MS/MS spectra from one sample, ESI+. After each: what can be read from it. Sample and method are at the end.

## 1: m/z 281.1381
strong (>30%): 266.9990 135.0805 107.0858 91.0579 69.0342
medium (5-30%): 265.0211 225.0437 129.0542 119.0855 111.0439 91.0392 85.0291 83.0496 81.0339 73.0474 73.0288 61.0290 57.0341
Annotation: Composition C15H21O5+; not identified further. RT 5.2 min.
Chance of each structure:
  Cc1ccc(C2OC(CO)C(O)C(C(O)CO)O2)cc1C as [M+H-H2O]+: 8%
  Cc1ccc(C2OCC3OCC(O)C(O)C3O2)cc1C as [M+H]+ (in silico): 4%
  none of these: 88%
Assigned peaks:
  57.0341 C3H5O+
  61.0290 C2H5O2+
  69.0342 C4H5O+
  73.0288 C3H5O2+
  81.0339 C5H5O+
  83.0496 C5H7O+ (C10H14O4 lost)
  85.0291 C4H5O2+ (C11H16O3 lost)
  91.0392 C3H7O3+ (C12H14O2 lost)
  107.0858 C8H11+ (C7H10O5 lost)
  111.0439 C6H7O2+ (C9H14O3 lost)
  119.0855 C9H11+ (C6H10O5 lost)
  129.0542 C6H9O3+ (C9H12O2 lost)
  135.0805 C9H11O+ (C6H10O4 lost)

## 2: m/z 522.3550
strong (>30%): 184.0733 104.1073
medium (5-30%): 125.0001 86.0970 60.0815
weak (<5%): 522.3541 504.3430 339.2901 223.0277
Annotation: Level 3: LPC 18:1 | C26H52NO7P | [M+H]+. RT 5.6 min.
Assigned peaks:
  60.0815 C3H10N+
  86.0970 C5H12N+
  104.1073 C5H14NO+
  125.0001 C2H6O4P+
  184.0733 C5H15NO4P+
  522.3541 C26H53NO7P+ (precursor)

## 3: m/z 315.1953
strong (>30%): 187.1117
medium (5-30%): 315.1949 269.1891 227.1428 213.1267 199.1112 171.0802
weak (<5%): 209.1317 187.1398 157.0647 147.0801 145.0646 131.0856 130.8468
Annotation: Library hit: 1,4a-dimethyl-9-oxo-7-propan-2-yl-3,4,10,10a-tetrahydro-2H-phenanthrene-1-carboxylic acid; C20H26O3; [M+H]+; CC(C)c1ccc2c(c1)C(=O)CC1C(C)(C(=O)O)CCCC21C. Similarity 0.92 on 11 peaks. RT 5.5 min.
Assigned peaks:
  131.0856 C10H11+ (C10H16O3 lost)
  145.0646 C10H9O+ (C10H18O2 lost)
  147.0801 C10H11O+ (C10H16O2 lost)
  171.0802 C12H11O+ (C8H16O2 lost)
  187.1117 C13H15O+ (C7H12O2 lost)
  199.1112 C14H15O+ (C6H12O2 lost)
  227.1428 C16H19O+ (C4H8O2 lost)
  315.1949 C20H27O3+ (precursor)

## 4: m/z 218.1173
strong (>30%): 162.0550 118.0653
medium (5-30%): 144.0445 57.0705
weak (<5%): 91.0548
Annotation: Likely formula C13H15NO2 ([M+H]+, ion C13H16NO2+). Likely class: Indoles and derivatives. RT 5.2 min.
Chance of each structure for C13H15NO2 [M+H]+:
  2-methylpropyl 1H-indole-3-carboxylate, CC(C)COC(=O)c1c[nH]c2ccccc12: 11%
  none of these: 89%
Assigned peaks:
  57.0705 C4H9+ (C9H7NO2 lost)
  118.0653 C8H8N+ (C5H8O2 lost)
  144.0445 C9H6NO+ (C4H10O lost)
  162.0550 C9H8NO2+ (C4H8 lost)

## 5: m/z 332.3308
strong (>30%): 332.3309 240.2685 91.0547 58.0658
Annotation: Benzyl-dimethyl-tetradecylammonium, CCCCCCCCCCCCCC[N+](C)(C)Cc1ccccc1 or a close isomer (C23H42N, [M]+). RT 5.4 min.
Chance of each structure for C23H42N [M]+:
  Benzyl-dimethyl-tetradecylammonium, CCCCCCCCCCCCCC[N+](C)(C)Cc1ccccc1: 97%
  none of these: 3%
Assigned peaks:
  58.0658 C3H8N+
  91.0547 C7H7+
  240.2685 C16H34N+ (C7H8 lost)
  332.3309 C23H42N+ (precursor)

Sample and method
The study covers: Botrytis cinerea, Bacillus subtilis
Mass spectrometer: Q Exactive HF
Method: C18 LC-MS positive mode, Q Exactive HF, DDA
Data set: Botrytis-Bacillus - Interaction
